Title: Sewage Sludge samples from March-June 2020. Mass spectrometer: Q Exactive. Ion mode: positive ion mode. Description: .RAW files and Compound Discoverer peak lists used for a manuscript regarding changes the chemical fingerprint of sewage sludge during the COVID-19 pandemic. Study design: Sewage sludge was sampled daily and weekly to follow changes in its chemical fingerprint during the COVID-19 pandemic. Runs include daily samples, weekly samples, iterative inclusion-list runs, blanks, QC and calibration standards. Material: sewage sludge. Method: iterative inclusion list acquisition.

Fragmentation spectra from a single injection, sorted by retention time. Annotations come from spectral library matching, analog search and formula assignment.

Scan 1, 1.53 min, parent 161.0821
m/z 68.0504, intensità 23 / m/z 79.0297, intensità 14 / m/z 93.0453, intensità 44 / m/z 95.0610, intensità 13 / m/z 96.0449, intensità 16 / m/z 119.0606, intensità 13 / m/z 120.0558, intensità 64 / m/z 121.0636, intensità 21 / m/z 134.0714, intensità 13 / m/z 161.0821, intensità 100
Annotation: Ion formula C8H9N4+; adduct and structure open.
Peak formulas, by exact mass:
  161.0821 C8H9N4+ precursor
  134.0714 C7H8N3+
  121.0636 C6H7N3+•
  120.0558 C6H6N3+
  119.0606 C7H7N2+
  95.0610 C5H7N2+
  93.0453 C5H5N2+
  79.0297 C4H3N2+
  68.0504 C4H6N+

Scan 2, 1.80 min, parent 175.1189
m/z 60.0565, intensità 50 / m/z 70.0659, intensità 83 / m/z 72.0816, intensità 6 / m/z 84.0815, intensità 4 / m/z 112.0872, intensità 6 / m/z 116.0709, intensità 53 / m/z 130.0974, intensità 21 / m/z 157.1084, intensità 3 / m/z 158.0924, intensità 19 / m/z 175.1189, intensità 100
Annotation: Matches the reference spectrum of Arginine. Formula C6H14N4O2, ion [M+H]+, structure C(=O)(O)C(N)CCCNC(=N)N.
Peak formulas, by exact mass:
  175.1189 C6H15N4O2+ precursor
  158.0924 C6H12N3O2+
  157.1084 C6H13N4O+
  130.0974 C5H12N3O+
  116.0709 C5H10NO2+ (*CCCC(N)C(=O)O)
  112.0872 C5H10N3+
  72.0816 C4H10N+
  70.0659 C4H8N+

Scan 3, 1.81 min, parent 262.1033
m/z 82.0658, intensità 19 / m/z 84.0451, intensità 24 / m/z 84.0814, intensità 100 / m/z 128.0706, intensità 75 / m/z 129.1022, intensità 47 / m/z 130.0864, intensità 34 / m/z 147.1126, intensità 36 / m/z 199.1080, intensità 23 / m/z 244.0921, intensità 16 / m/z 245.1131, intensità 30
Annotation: Ion C9H16N3O6+, likely [M+H]+ of C9H15N3O6; structure open. Likely class: Carboxylic acids and derivatives.
Candidates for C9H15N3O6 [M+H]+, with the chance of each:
  0.26 Gln-Asp, NC(=O)CCC(N)C(=O)NC(CC(=O)O)C(=O)O
  0.74 none of these
Peak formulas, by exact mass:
  147.1126 C6H15N2O2+
  130.0864 C6H12NO2+
  129.1022 C6H13N2O+
  128.0706 C6H10NO2+
  84.0814 C5H10N+
  84.0451 C4H6NO+
  82.0658 C5H8N+

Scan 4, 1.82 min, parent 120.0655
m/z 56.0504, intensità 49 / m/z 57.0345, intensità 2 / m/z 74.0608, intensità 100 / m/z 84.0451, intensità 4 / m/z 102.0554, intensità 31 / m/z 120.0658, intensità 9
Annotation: Ion C4H10NO3+, likely [M+H]+ of C4H9NO3; structure open. Likely class: Carboxylic acids and derivatives.
Candidates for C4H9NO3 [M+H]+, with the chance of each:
  0.14 threonine, CC(O)C(N)C(=O)O
  0.86 none of these
Peak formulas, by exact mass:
  120.0658 C4H10NO3+ precursor
  102.0554 C4H8NO2+
  74.0608 C3H8NO+
  56.0504 C3H6N+

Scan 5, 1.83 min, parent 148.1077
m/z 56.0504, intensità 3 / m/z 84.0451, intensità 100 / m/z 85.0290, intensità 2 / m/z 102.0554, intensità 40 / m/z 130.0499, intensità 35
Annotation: Ion formula C5H14N3O2+; adduct and structure open.
Peak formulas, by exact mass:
  102.0554 C4H8NO2+
  84.0451 C4H6NO+

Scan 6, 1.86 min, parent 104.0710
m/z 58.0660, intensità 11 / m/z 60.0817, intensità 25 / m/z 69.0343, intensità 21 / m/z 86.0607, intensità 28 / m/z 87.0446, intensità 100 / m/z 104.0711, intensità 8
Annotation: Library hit: gamma-Aminobutyric acid; C4H9NO2; [M+H]+; NCCCC(=O)O. Compound class: Organic acids and derivatives > Carboxylic acids and derivatives.
Peak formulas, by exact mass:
  104.0711 C4H10NO2+ precursor
  87.0446 C4H7O2+
  86.0607 C4H8NO+
  69.0343 C4H5O+
  60.0817 C3H10N+

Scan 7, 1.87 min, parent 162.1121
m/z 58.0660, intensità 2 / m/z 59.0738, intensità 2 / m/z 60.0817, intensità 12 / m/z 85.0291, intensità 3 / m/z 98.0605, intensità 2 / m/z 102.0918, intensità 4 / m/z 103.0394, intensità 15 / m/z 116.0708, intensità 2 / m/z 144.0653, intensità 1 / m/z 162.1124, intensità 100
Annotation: Ion formula C7H16NO3+; adduct and structure open.
Peak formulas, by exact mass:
  162.1124 C7H16NO3+ precursor
  116.0708 C5H10NO2+
  103.0394 C4H7O3+
  102.0918 C5H12NO+
  98.0605 C5H8NO+
  85.0291 C4H5O2+
  60.0817 C3H10N+
  58.0660 C3H8N+

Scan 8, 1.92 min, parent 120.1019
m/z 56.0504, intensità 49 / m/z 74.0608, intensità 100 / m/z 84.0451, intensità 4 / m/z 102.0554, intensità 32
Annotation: Ion C5H14NO2+, likely [M+H]+ of C5H13NO2; structure open.
Candidates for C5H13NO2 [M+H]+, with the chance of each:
  0.35 2-(ethylamino)propane-1,1-diol, CCNC(C)C(O)O
  0.65 none of these
Peak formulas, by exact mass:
  74.0608 C3H8NO+
  56.0504 C3H6N+

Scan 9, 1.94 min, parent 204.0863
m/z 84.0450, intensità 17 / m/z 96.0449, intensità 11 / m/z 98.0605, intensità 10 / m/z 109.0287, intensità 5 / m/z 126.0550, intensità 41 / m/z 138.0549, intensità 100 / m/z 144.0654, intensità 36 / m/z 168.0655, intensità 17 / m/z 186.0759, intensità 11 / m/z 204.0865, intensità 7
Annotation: Ion formula C8H14NO5+; adduct and structure open. Likely class: Organooxygen compounds.
Peak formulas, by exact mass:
  204.0865 C8H14NO5+ precursor
  186.0759 C8H12NO4+
  168.0655 C8H10NO3+
  144.0654 C6H10NO3+
  138.0549 C7H8NO2+
  126.0550 C6H8NO2+
  109.0287 C6H5O2+
  98.0605 C5H8NO+
  96.0449 C5H6NO+
  84.0450 C4H6NO+

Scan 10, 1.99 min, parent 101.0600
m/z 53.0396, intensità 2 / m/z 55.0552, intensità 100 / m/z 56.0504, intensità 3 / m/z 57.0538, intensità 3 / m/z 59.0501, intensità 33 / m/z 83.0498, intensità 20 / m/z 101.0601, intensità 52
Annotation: Ion C5H9O2+, likely [M+H]+ of C5H8O2; structure open.
Candidates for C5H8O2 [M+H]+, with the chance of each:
  0.17 5-valerolactone, O=C1CCCCO1
  0.05 Gamma-Valerolactone, CC1CCC(=O)O1
  0.78 none of these
Peak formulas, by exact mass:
  101.0601 C5H9O2+ precursor
  83.0498 C5H7O+
  59.0501 C3H7O+
  55.0552 C4H7+

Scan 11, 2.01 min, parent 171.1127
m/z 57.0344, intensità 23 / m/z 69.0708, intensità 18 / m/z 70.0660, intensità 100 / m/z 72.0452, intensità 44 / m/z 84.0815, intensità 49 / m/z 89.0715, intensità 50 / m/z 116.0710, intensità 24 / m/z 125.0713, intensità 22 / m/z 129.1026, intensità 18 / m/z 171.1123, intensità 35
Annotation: Ion formula C8H15N2O2+; adduct and structure open.
Peak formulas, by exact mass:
  171.1123 C8H15N2O2+ precursor
  129.1026 C6H13N2O+
  125.0713 C6H9N2O+
  116.0710 C5H10NO2+
  89.0715 C3H9N2O+
  84.0815 C5H10N+
  72.0452 C3H6NO+
  70.0660 C4H8N+
  69.0708 C5H9+
  57.0344 C3H5O+

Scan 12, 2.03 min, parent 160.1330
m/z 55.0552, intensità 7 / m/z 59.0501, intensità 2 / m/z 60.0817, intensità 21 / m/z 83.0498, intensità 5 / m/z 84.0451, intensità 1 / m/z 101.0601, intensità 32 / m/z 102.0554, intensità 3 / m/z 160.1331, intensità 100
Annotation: Ion formula C8H18NO2+; adduct and structure open.
Peak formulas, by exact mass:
  160.1331 C8H18NO2+ precursor
  102.0554 C4H8NO2+
  101.0601 C5H9O2+
  83.0498 C5H7O+
  60.0817 C3H10N+
  59.0501 C3H7O+
  55.0552 C4H7+

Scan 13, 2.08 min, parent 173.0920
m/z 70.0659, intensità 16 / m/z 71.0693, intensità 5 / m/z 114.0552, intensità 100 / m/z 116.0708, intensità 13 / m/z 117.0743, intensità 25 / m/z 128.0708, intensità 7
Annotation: Ion C7H13N2O3+, likely [M+H]+ of C7H12N2O3; structure open.
Candidates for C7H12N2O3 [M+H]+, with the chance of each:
  0.25 Glycyl-L-proline, NCC(=O)N1CCCC1C(=O)O
  0.75 none of these
Peak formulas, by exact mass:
  128.0708 C6H10NO2+
  116.0708 C5H10NO2+
  114.0552 C5H8NO2+
  70.0659 C4H8N+

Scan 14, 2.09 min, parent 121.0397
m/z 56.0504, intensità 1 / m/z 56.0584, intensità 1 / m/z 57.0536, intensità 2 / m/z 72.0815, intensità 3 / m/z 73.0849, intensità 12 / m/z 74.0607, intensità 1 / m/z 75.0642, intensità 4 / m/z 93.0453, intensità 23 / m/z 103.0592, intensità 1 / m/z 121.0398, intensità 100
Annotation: Urocanic acid, O=C(O)C=Cc1cnc[nH]1; C6H6N2O2, [M+H-H2O]+. No standard was run. Likely class: Azoles.
Candidates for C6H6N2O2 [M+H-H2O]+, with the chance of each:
  0.91 Urocanic acid, O=C(O)C=Cc1cnc[nH]1
  0.09 none of these
Peak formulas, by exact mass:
  121.0398 C6H5N2O+ precursor
  93.0453 C5H5N2+

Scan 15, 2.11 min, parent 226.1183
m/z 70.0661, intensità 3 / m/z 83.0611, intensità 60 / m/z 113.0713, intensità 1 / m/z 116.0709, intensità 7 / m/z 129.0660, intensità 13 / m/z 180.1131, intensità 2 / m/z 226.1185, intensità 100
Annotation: Ion formula C10H16N3O3+; adduct and structure open. Likely class: Carboxylic acids and derivatives.
Peak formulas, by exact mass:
  226.1185 C10H16N3O3+ precursor
  129.0660 C5H9N2O2+
  116.0709 C5H10NO2+
  83.0611 C4H7N2+
  70.0661 C4H8N+

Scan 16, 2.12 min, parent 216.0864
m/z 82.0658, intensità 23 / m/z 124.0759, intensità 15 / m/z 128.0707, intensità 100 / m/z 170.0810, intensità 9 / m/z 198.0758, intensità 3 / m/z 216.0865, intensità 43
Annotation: Ion formula C9H14NO5+; adduct and structure open. Likely class: Carboxylic acids and derivatives.
Peak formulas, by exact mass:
  216.0865 C9H14NO5+ precursor
  170.0810 C8H12NO3+
  128.0707 C6H10NO2+
  124.0759 C7H10NO+
  82.0658 C5H8N+

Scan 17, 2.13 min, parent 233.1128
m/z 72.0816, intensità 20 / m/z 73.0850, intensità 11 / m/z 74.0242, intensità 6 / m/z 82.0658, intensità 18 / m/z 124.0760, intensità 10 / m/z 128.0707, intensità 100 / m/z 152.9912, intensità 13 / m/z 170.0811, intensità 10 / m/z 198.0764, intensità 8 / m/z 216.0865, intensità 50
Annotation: Ion formula C9H17N2O5+; adduct and structure open.
Peak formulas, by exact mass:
  216.0865 C9H14NO5+
  198.0764 C9H12NO4+
  170.0811 C8H12NO3+
  128.0707 C6H10NO2+
  124.0760 C7H10NO+
  82.0658 C5H8N+
  74.0242 C2H4NO2+
  72.0816 C4H10N+

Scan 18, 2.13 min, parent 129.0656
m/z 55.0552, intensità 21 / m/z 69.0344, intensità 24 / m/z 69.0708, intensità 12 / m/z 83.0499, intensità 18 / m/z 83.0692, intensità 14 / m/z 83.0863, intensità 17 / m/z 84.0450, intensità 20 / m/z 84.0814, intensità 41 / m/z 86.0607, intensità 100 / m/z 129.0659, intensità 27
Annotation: Ion formula C5H9N2O2+; adduct and structure open. Possibly formed in the source.
Peak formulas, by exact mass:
  129.0659 C5H9N2O2+ precursor
  86.0607 C4H8NO+
  84.0450 C4H6NO+
  69.0344 C4H5O+
  55.0552 C4H7+

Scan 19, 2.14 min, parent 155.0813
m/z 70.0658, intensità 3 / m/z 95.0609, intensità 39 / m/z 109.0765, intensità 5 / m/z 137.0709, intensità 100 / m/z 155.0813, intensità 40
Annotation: Ion formula C7H11N2O2+; adduct and structure open. Possibly formed in the source.
Peak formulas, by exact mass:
  155.0813 C7H11N2O2+ precursor
  137.0709 C7H9N2O+
  109.0765 C6H9N2+
  95.0609 C5H7N2+

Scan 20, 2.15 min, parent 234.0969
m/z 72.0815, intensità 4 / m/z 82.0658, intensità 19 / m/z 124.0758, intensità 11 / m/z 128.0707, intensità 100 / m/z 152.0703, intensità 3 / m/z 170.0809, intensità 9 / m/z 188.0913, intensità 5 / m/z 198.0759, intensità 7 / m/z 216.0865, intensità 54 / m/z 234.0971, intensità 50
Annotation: Ion C9H16NO6+, likely [M+H]+ of C9H15NO6; structure open.
Candidates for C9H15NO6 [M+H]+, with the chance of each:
  0.35 2-[(1-carboxy-2-methylpropyl)amino]butanedioic acid, CC(C)C(NC(CC(=O)O)C(=O)O)C(=O)O
  0.08 2-[[(1S)-1-carboxyethyl]amino]hexanedioic acid, CC(NC(CCCC(=O)O)C(=O)O)C(=O)O
  0.57 none of these
Peak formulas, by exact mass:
  234.0971 C9H16NO6+ precursor
  216.0865 C9H14NO5+
  198.0759 C9H12NO4+
  170.0809 C8H12NO3+
  128.0707 C6H10NO2+
  124.0758 C7H10NO+
  82.0658 C5H8N+

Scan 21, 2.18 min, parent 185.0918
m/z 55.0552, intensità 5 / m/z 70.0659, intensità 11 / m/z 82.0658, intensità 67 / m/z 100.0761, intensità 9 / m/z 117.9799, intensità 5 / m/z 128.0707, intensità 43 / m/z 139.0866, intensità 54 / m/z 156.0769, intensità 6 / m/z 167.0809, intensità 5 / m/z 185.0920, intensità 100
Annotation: Ion formula C8H13N2O3+; adduct and structure open. Likely class: Carboxylic acids and derivatives. Possibly formed in the source.
Peak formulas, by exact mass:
  185.0920 C8H13N2O3+ precursor
  139.0866 C7H11N2O+
  128.0707 C6H10NO2+
  100.0761 C5H10NO+
  82.0658 C5H8N+
  70.0659 C4H8N+
  55.0552 C4H7+

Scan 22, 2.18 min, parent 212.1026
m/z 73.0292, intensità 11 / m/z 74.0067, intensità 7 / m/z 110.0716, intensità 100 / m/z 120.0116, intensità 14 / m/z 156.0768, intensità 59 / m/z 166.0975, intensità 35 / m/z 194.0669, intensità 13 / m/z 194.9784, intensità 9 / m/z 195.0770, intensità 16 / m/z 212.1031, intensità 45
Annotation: Ion C9H14N3O3+, likely [M+H]+ of C9H13N3O3; structure open. Likely class: Carboxylic acids and derivatives.
Peak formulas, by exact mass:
  212.1031 C9H14N3O3+ precursor
  195.0770 C9H11N2O3+
  166.0975 C8H12N3O+
  156.0768 C6H10N3O2+
  110.0716 C5H8N3+
  73.0292 C3H5O2+

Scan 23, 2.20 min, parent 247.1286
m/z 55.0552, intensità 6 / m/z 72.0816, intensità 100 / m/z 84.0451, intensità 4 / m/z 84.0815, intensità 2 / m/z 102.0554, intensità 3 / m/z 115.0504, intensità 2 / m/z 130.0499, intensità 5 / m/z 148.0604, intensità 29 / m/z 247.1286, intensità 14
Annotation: Putatively Val-Glu (C10H18N2O5, [M+H]+): CC(C)C(N)C(=O)NC(CCC(=O)O)C(=O)O.
Peak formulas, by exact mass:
  247.1286 C10H19N2O5+ precursor
  148.0604 C5H10NO4+ (*NC(CCC(=O)O)C(=O)O)
  130.0499 C5H8NO3+
  102.0554 C4H8NO2+
  84.0451 C4H6NO+
  72.0816 C4H10N+ valine immonium
  55.0552 C4H7+

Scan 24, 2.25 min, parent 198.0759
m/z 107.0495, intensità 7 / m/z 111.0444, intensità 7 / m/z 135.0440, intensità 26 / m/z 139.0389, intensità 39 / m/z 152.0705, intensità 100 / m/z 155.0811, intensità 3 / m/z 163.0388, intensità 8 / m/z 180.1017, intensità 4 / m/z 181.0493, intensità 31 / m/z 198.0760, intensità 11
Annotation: Level 2: dopa | C9H11NO4 | [M+H]+ | NC(Cc1ccc(O)c(O)c1)C(=O)O. Belongs to Organic acids and derivatives / Carboxylic acids and derivatives.
Peak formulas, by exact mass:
  198.0760 C9H12NO4+ precursor
  181.0493 C9H9O4+
  163.0388 C9H7O3+
  152.0705 C8H10NO2+
  139.0389 C7H7O3+
  135.0440 C8H7O2+
  111.0444 C6H7O2+
  107.0495 C7H7O+

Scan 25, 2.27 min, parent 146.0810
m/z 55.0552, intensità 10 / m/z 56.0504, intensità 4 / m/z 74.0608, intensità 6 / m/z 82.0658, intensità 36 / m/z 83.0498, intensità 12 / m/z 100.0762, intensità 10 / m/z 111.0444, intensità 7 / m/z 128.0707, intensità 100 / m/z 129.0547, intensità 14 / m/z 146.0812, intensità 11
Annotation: Ion C6H12NO3+, likely [M+H]+ of C6H11NO3; structure open.
Candidates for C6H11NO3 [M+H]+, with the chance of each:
  0.10 5-oxo-norleucine, CC(=O)CCC(N)C(=O)O
  0.05 Allysine, NC(CCCC=O)C(=O)O
  0.85 none of these
Peak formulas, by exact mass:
  146.0812 C6H12NO3+ precursor
  129.0547 C6H9O3+
  128.0707 C6H10NO2+
  111.0444 C6H7O2+
  100.0762 C5H10NO+
  83.0498 C5H7O+
  82.0658 C5H8N+
  74.0608 C3H8NO+
  56.0504 C3H6N+
  55.0552 C4H7+

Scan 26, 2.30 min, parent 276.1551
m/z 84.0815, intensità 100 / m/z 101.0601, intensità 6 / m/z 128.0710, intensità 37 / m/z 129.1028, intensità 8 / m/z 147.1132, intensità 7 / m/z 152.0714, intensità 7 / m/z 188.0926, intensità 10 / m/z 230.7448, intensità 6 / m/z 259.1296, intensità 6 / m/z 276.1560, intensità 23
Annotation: Ion C11H22N3O5+, likely [M+H]+ of C11H21N3O5; structure open. Likely class: Carboxylic acids and derivatives.
Candidates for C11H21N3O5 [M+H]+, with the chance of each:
  0.53 lysylglutamic acid, NCCCCC(N)C(=O)NC(CCC(=O)O)C(=O)O
  0.03 gamma-Glutamyllysine, NCCCCC(NC(=O)CCC(N)C(=O)O)C(=O)O
  0.44 none of these
Peak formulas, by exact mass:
  276.1560 C11H22N3O5+ precursor
  259.1296 C11H19N2O5+
  188.0926 C8H14NO4+
  152.0714 C8H10NO2+
  147.1132 C6H15N2O2+
  129.1028 C6H13N2O+
  128.0710 C6H10NO2+
  101.0601 C5H9O2+
  84.0815 C5H10N+

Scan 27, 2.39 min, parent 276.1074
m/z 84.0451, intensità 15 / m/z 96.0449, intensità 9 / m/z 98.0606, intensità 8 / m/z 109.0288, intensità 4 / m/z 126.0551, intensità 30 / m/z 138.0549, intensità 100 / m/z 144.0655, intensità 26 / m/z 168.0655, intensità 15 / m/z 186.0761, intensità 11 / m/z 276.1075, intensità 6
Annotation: Ion formula C11H18NO7+; adduct and structure open.
Peak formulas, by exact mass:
  276.1075 C11H18NO7+ precursor
  186.0761 C8H12NO4+
  168.0655 C8H10NO3+
  144.0655 C6H10NO3+
  138.0549 C7H8NO2+
  126.0551 C6H8NO2+
  98.0606 C5H8NO+
  96.0449 C5H6NO+
  84.0451 C4H6NO+

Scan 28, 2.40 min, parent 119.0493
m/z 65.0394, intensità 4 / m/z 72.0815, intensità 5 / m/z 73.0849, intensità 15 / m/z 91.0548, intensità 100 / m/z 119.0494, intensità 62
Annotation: Ion formula C8H7O+; adduct and structure open.
Candidates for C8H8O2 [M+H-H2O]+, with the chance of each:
  0.30 Phenylacetic acid, O=C(O)Cc1ccccc1
  0.70 none of these
Peak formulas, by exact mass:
  119.0494 C8H7O+ precursor
  91.0548 C7H7+

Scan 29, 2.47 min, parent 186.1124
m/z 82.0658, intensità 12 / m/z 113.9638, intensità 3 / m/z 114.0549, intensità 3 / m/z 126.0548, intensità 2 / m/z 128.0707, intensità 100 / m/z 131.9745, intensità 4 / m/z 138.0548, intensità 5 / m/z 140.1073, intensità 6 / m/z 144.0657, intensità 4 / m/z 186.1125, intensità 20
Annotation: Ion formula C9H16NO3+; adduct and structure open. Likely class: Carboxylic acids and derivatives.
Peak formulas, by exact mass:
  186.1125 C9H16NO3+ precursor
  140.1073 C8H14NO+
  138.0548 C7H8NO2+
  128.0707 C6H10NO2+
  82.0658 C5H8N+

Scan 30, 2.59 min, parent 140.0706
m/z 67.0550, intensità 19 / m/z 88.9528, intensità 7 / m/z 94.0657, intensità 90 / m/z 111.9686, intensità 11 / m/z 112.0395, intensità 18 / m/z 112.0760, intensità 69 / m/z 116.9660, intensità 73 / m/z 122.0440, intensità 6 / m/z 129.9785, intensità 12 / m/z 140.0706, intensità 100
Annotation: Ion formula C7H10NO2+; adduct and structure open.
Peak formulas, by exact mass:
  140.0706 C7H10NO2+ precursor
  112.0760 C6H10NO+
  112.0395 C5H6NO2+
  94.0657 C6H8N+
  67.0550 C5H7+
